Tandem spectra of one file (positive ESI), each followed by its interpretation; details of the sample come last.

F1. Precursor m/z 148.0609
74.009 47
84.045 999 C4H6NO+
84.082 418
85.047 77
85.087 64
102.056 136 C4H8NO2+
120.954 69
133.049 102
Result: C5H9NO4, seen as [M+H]+; assigned to glutamic acid, NC(CCC(=O)O)C(=O)O. Class: Carboxylic acids and derivatives. Confidence 0.97. Elutes at 0.3 min.
Ranked candidates for C5H9NO4 [M+H]+: glutamic acid, NC(CCC(=O)O)C(=O)O 97%; something else 3%

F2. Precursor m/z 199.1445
109.077 139 C6H9N2+
121.076 120 C7H9N2+
122.084 99
123.092 590 C7H11N2+
133.078 163
137.107 87 C8H13N2+
138.082 136
138.116 121
139.089 182
139.119 106
140.106 87
151.088 106 C8H11N2O+
151.124 185 C9H15N2+
152.096 112
152.131 999
153.139 297 C9H17N2+
181.134 759 C10H17N2O+
182.137 94
Result: The ion is C10H19N2O2+. Class: Azoles. Confidence 0.96. Elutes at 0.5 min.

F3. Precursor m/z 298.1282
87.032 173
91.055 113 C7H7+
103.055 176 C8H7+
107.050 116 C7H7O+
120.082 376 C8H10N+
130.066 157 C9H8N+
131.056 294
132.081 546 C9H10N+
133.082 116
136.060 165 C4H10NO4+
144.080 223
152.058 356
156.084 183
198.091 171 C13H12NO+
216.109 217
234.113 999 C13H16NO3+
235.116 158
262.106 266
Result: Ion C14H20NO6+, likely [M+H]+ of C14H19NO6; structure open. Class: Carboxylic acids and derivatives. Confidence 0.94. Elutes at 0.6 min.
Ranked candidates for C14H19NO6 [M+H]+: O=C(O)C(Cc1ccccc1)NCC1(O)OCC(O)C1O 28%; O=CC(NC(Cc1ccccc1)C(=O)O)C(O)C(O)CO (in silico) 5%; O=C(O)C(Cc1ccccc1)N=CC(O)C(O)C(O)CO (in silico) 3%; something else 64%

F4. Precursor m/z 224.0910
91.055 50 C7H7+
119.959 51
122.060 131 C7H8NO+
131.002 78
136.077 91 C8H10NO+
136.925 47
152.951 47
153.054 50
156.976 57
164.071 999 C9H10NO2+
165.072 117
Result: The ion is C11H14NO4+. Confidence 1.00. Elutes at 2.5 min.

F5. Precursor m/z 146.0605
101.039 40 C8H5+
128.050 999 C9H6N+
129.051 200
146.060 430 precursor
Result: The ion is C9H8NO+. Class: Isoquinolines and derivatives. Confidence 1.00. Elutes at 3.1 min.

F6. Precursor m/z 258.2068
81.071 50
95.086 72 C7H11+
222.186 342 C14H24NO+
223.188 56
226.156 63
240.196 999 C14H26NO2+
241.199 175
258.206 320 precursor
Result: Ion C14H28NO3+, likely [M+H]+ of C14H27NO3; structure open. Confidence 0.92. Elutes at 3.1 min.
Ranked candidates for C14H27NO3 [M+H]+: CC1NC(CCCCCCCC(=O)O)CCC1O 21%; something else 79%

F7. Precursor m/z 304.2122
81.070 137 C6H9+
83.050 120 C5H7O+
84.082 453 C5H10N+
100.076 291 C5H10NO+
101.060 184 C5H9O2+
112.076 684 C6H10NO+
130.087 234 C6H12NO2+
138.092 280 C8H12NO+
151.113 295 C10H15O+
162.056 894
168.138 506 C10H18NO+
222.186 162 C14H24NO+
231.055 126
250.181 756 C15H24NO2+
251.182 160
286.203 999 C15H28NO4+
287.205 159
304.213 773 precursor
Result: Ion C15H30NO5+, likely [M+H]+ of C15H29NO5; structure open. Class: Fatty Acyls. Confidence 0.99. Elutes at 3.1 min.
Ranked candidates for C15H29NO5 [M+H]+: O=C(O)CCCCCCCC(O)CNCCCCC(=O)O (in silico) 11%; something else 89%

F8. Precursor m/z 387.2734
178.121 206 C9H17NNaO+
205.132 999 C10H18N2NaO+
206.135 112
Result: The ion is C20H36N4NaO2+. Confidence 0.98. Elutes at 3.7 min.

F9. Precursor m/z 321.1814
83.086 168 C6H11+
108.081 776 C7H10N+
109.085 91
126.093 255 C7H12NO+
136.076 726 C8H10NO+
137.060 73 C8H9O2+
150.092 999 C9H12NO+
151.095 149
168.102 794 C9H14NO2+
178.086 285 C10H12NO2+
196.097 152 C10H14NO3+
233.164 74 C14H21N2O+
241.077 73
259.086 199
261.159 92
277.096 91
286.253 135
304.264 417
Result: Ion C17H25N2O4+, likely [M+H]+ of C17H24N2O4; structure open. Confidence 0.87. Elutes at 4.0 min.

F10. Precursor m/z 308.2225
79.056 83
81.066 63
105.071 67 C8H9+
119.087 105 C9H11+
122.061 68 C7H8NO+
131.086 95 C10H11+
133.104 83
136.077 97 C8H10NO+
145.102 82 C11H13+
149.098 58
179.133 118
251.124 57
262.216 138 C17H28NO+
275.199 55
288.199 54
290.212 973 C18H28NO2+
291.213 163
308.222 999 precursor
Result: The ion is C18H30NO3+. Confidence 0.99. Elutes at 4.3 min.

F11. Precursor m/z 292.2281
91.056 50
107.076 49
111.081 26 C7H11O+
119.086 34 C9H11+
120.081 78 C8H10N+
149.095 27
163.135 93 C11H17N+•
176.144 46 C12H18N+
246.222 134 C17H28N+
258.048 26
274.217 637 C18H28NO+
275.220 127
290.212 33
292.228 999 precursor
Result: Ion C18H30NO2+, likely [M+H]+ of C18H29NO2; structure open. Confidence 0.95. Elutes at 4.3 min.

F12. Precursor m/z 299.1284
105.070 94 C8H9+
107.050 999 C7H7O+
107.086 47
108.051 97
121.025 51
121.065 54 C8H9O+
133.065 939 C9H9O+
134.067 65
145.065 391 C10H9O+
146.070 46
149.061 68 C9H9O2+
159.081 106 C11H11O+
227.072 104
231.084 49
239.071 184
245.098 124 C18H13O+
248.083 48
263.106 75 C18H15O2+
Result: Tentative: Enterolactone (C18H18O4, [M+H]+), C1(=O)OCC(Cc2cccc(O)c2)C1Cc1cccc(O)c1, or a close isomer. Compound class: Furanoid lignans. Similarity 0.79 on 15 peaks. Elutes at 4.5 min.

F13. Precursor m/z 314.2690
79.055 56 C6H7+
81.070 90 C6H9+
95.085 94
105.070 122 C8H9+
128.144 999 C8H18N+
129.148 86
149.060 57
168.139 619 C10H18NO+
169.142 149
186.149 303 C10H20NO2+
187.074 57
209.075 54
237.110 55
253.084 123
253.136 58
265.138 67
275.126 99
287.117 64
Result: The ion is C18H36NO3+. Confidence 0.98. Elutes at 4.7 min.

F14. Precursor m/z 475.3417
107.084 129
119.086 176 C9H11+
121.103 232
131.088 167
145.101 139 C11H13+
159.118 210 C12H15+
173.134 319 C13H17+
175.149 238 C13H19+
177.164 999 C13H21+
185.134 158 C14H17+
187.150 370
189.165 400 C14H21+
201.166 234 C15H21+
231.135 124
245.154 104 C16H21O2+
250.179 423
455.315 101
473.322 325
Result: Ion C29H47O5+, likely [M+H]+ of C29H46O5; structure open. Confidence 0.90. Elutes at 5.0 min.

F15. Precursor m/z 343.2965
95.087 116
97.069 43
107.085 53 C8H11+
109.103 61
121.065 55 C8H9O+
123.083 41
133.104 57
135.115 42
183.176 115 C12H23O+
217.116 43
235.138 44
240.232 999 C15H30NO+
241.236 148
341.153 51
Result: The ion is C19H39N2O3+. Class: Carboxylic acids and derivatives. Confidence 1.00. Elutes at 5.2 min.

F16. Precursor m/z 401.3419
93.071 251 C7H9+
95.085 148
107.086 221 C8H11+
121.101 206 C9H13+
133.102 247 C10H13+
135.117 172 C10H15+
145.103 269
147.117 286 C11H15+
157.100 177
159.118 251 C12H15+
161.133 205 C12H17+
187.145 209
213.167 278
255.211 219 C19H27+
383.332 999 C27H43O+
384.336 231
398.243 186
399.247 825
Result: The ion is C27H45O2+. Class: Steroids and steroid derivatives. Confidence 1.00. Elutes at 5.4 min.
Ranked candidates: 5beta-cholestane-3alpha,7alpha,12alpha,26-tetrol, CC(CO)CCCC(C)C1CCC2C3C(O)CC4CC(O)CCC4(C)C3CC(O)C12C as [M+H-2H2O]+ 4%; Colestolone, CC(C)CCCC(C)C1CC(=O)C2=C3CCC4CC(O)CCC4(C)C3CCC21C as [M+H]+ 4%; 25-epoxycholesterol, CC(CCC1OC1(C)C)C1CCC2C3CC=C4CC(O)CCC4(C)C3CCC12C as [M+H]+ 3%; something else 89%

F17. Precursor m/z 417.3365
95.086 276 C7H11+
119.086 996 C9H11+
133.103 279
135.118 260 C10H15+
143.087 369 C11H11+
145.101 908 C11H13+
157.103 315
159.117 380 C12H15+
161.096 329 C11H13O+
169.102 618 C13H13+
183.116 236 C14H15+
197.131 361
199.150 266 C15H19+
225.165 353 C17H21+
251.180 699
381.315 999 C27H41O+
382.316 303
399.327 518 C27H43O2+
Result: The ion is C27H45O3+. Class: Steroids and steroid derivatives. Confidence 1.00. Elutes at 5.9 min.

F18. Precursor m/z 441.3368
95.087 187 C7H11+
109.102 253 C8H13+
119.086 369 C9H11+
121.102 365 C9H13+
133.103 278
145.102 336 C11H13+
147.117 238 C11H15+
161.133 291 C12H17+
173.133 463 C13H17+
175.149 408 C13H19+
177.165 384 C13H21+
187.148 886 C14H19+
189.164 241 C14H21+
201.165 317 C15H21+
203.180 190 C15H23+
233.154 999 C15H21O2+
299.260 380
423.324 214
Result: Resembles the [M+H]+ spectrum of Platanic acid (CC(=O)C1CCC2(C(=O)O)CCC3(C)C(CCC4C5(C)CCC(O)C(C)(C)C5CCC43C)C12, m/z 459.3469); the precursor differs by -H2O. 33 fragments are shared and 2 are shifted. Ion formula C29H45O3+. The formula is firmer than the structure. Elutes at 6.0 min.

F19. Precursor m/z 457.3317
109.102 232 C8H13+
119.086 284 C9H11+
121.101 262 C9H13+
133.102 263 C10H13+
145.101 304 C11H13+
147.117 256 C11H15+
159.117 301 C12H15+
161.133 446 C12H17+
173.133 512 C13H17+
175.149 355 C13H19+
177.164 228 C13H21+
185.132 242
187.149 999 C14H19+
189.164 329 C14H21+
201.165 335 C15H21+
205.159 244 C14H21O+
233.154 795 C15H21O2+
393.315 274 C28H41O+
Result: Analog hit: Platanic acid | CC(=O)C1CCC2(C(=O)O)CCC3(C)C(CCC4C5(C)CCC(O)C(C)(C)C5CCC43C)C12 | [M+H]+ | delta -2.0157 | -H2. (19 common, 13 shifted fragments) So [M+H]+ of C29H44O4. Treat the relationship as a lead only. Elutes at 6.4 min.

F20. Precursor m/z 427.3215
95.087 48
107.086 53 C8H11+
119.088 59
137.096 70 C9H13O+
159.118 62 C12H15+
173.132 77 C13H17+
175.113 63 C12H15O+
175.149 59 C13H19+
189.129 72 C13H17O+
189.165 89 C14H21+
199.147 49
203.143 202 C14H19O+
205.160 66 C14H21O+
209.080 63
217.160 266 C15H21O+
237.110 107
335.191 47
427.322 999 precursor
Result: The ion is C28H43O3+. Confidence 0.95. Elutes at 6.4 min.

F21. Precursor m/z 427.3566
107.086 480 C8H11+
109.102 423 C8H13+
119.086 395 C9H11+
121.101 437 C9H13+
133.101 522 C10H13+
135.117 433 C10H15+
145.101 393 C11H13+
147.117 514 C11H15+
149.132 445 C11H17+
159.117 545 C12H15+
161.132 588 C12H17+
163.148 384 C12H19+
175.149 728 C13H19+
177.163 329
187.148 325 C14H19+
189.165 999 C14H21+
201.162 721
205.159 574 C14H21O+
Result: The ion is C29H47O2+. Confidence 1.00. Elutes at 6.5 min.

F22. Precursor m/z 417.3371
95.087 247
107.087 186 C8H11+
109.102 199 C8H13+
133.101 249 C10H13+
135.117 343 C10H15+
147.118 410 C11H15+
149.133 347 C11H17+
159.117 311 C12H15+
161.132 405 C12H17+
173.132 236
175.148 381 C13H19+
201.163 196
215.180 348 C16H23+
229.198 233
243.213 259 C18H27+
289.215 218
399.326 999 C27H43O2+
400.330 289
Result: The ion is C27H45O3+. Class: Steroids and steroid derivatives. Confidence 1.00. Elutes at 6.9 min.

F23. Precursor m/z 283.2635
69.071 683 C5H9+
79.055 433 C6H7+
81.071 465 C6H9+
83.085 501 C6H11+
93.071 904 C7H9+
95.086 878 C7H11+
97.066 471 C6H9O+
97.103 602
107.086 988 C8H11+
109.101 371 C8H13+
111.081 289 C7H11O+
121.102 951 C9H13+
125.096 235 C8H13O+
135.117 999 C10H15+
139.112 412 C9H15O+
149.133 718 C11H17+
153.127 210
163.149 389
Result: Ion C18H35O2+, likely [M+H]+ of C18H34O2; structure open. Class: Fatty Acyls. Confidence 0.86. Elutes at 7.0 min.

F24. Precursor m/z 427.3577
95.087 157 C7H11+
107.049 999 C7H7O+
107.087 157 C8H11+
109.103 130
121.103 202 C9H13+
123.119 128
133.065 210 C9H9O+
135.117 120 C10H15+
147.117 143 C11H15+
159.116 148
161.132 139 C12H17+
168.103 479
175.150 191 C13H19+
177.165 218 C13H21+
189.165 169 C14H21+
201.164 134 C15H21+
237.107 135
412.321 135
Result: The ion is C29H47O2+. Confidence 0.92. Elutes at 7.1 min.
Ranked candidates for C29H46O2 [M+H]+: C=C(C)C1CCC2(C=O)CCC3(C)C(CCC4C5(C)CCC(O)C(C)C5CCC43C)C12 6%; CC1(C)CCC2(C=O)CCC3C(=CCC4C3(C)CCC3C(C)(C)C(O)CCC34C)C2C1 4%; something else 90%

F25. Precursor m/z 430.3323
95.086 43 C7H11+
107.050 999 C7H7O+
108.054 91
121.102 48 C9H13+
133.065 193 C9H9O+
133.101 44 C10H13+
150.093 50 C9H12NO+
151.076 67 C9H11O2+
168.102 461 C9H14NO2+
169.105 54
412.323 109 C27H42NO2+
430.327 54
Result: The ion is C27H44NO3+. Class: Benzene and substituted derivatives. Confidence 1.00. Elutes at 7.1 min.

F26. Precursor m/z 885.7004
175.148 44 C13H19+
177.164 999 C13H21+
178.167 164
189.165 118 C14H21+
191.180 49 C14H23+
203.180 80 C15H23+
235.171 52 C15H23O2+
249.185 72 C16H25O2+
379.338 110 C28H43+
397.348 92 C28H45O+
425.341 256 C29H45O2+
426.347 79
Result: The ion is C58H93O6+. Confidence 0.93. Elutes at 7.3 min.

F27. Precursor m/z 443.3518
95.086 69 C7H11+
107.086 61 C8H11+
119.086 51 C9H11+
121.101 96 C9H13+
133.101 49 C10H13+
135.118 80 C10H15+
147.117 51 C11H15+
149.134 81 C11H17+
163.148 50 C12H19+
175.148 85 C13H19+
177.164 999 C13H21+
178.168 140
189.165 160 C14H21+
191.180 45 C14H23+
203.180 221 C15H23+
204.185 54
Result: Ion C29H47O3+, likely [M+H]+ of C29H46O3; structure open. Class: Prenol lipids. Confidence 0.86. Elutes at 7.3 min.

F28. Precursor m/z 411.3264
95.087 17 C7H11+
109.103 19
119.086 16 C9H11+
121.101 27 C9H13+
133.102 34 C10H13+
135.117 19 C10H15+
147.117 28 C11H15+
161.133 19 C12H17+
175.112 36 C12H15O+
177.164 17 C13H21+
189.128 45 C13H17O+
189.165 33 C14H21+
203.144 204 C14H19O+
204.146 32
217.159 142 C15H21O+
218.164 21
368.274 30 C25H36O2+•
411.326 999 precursor
Result: The ion is C28H43O2+. Confidence 0.99. Elutes at 7.3 min.

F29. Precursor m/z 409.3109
109.103 26
121.101 18 C9H13+
135.079 18
135.116 24
137.096 19 C9H13O+
149.133 21 C11H17+
159.117 16 C12H15+
161.132 25
175.112 40 C12H15O+
177.127 18
177.165 19 C13H21+
203.144 111 C14H19O+
217.159 114 C15H21O+
218.161 16
237.108 15
243.175 18 C17H23O+
366.258 15 C25H34O2+•
409.310 999 precursor
Result: Ion C28H41O2+, likely [M+H]+ of C28H40O2; structure open. Confidence 0.94. Elutes at 7.6 min.
Ranked candidates for C28H40O2 [M+H]+: CC1CC(=O)CC2(C)C1CCC1(C)C2CC=C2C3=C(CCC(C)(C)C3=O)CCC21C 25%; CC1(C)CC(=O)C2=C(C1)C1=CCC3C(C)(CCC4C(C)(C)C(=O)CCC43C)C1CC2 13%; something else 62%

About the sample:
Sample origin: Rhinoceros unicornis
MS platform: maXis
Study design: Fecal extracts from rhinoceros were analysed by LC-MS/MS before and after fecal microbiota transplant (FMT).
Sample metadata: method: maXis C18 UHPLC positive; material: feces; extract: methanol
Data set: SD Zoo - Rhino FMT - Maxis
Repository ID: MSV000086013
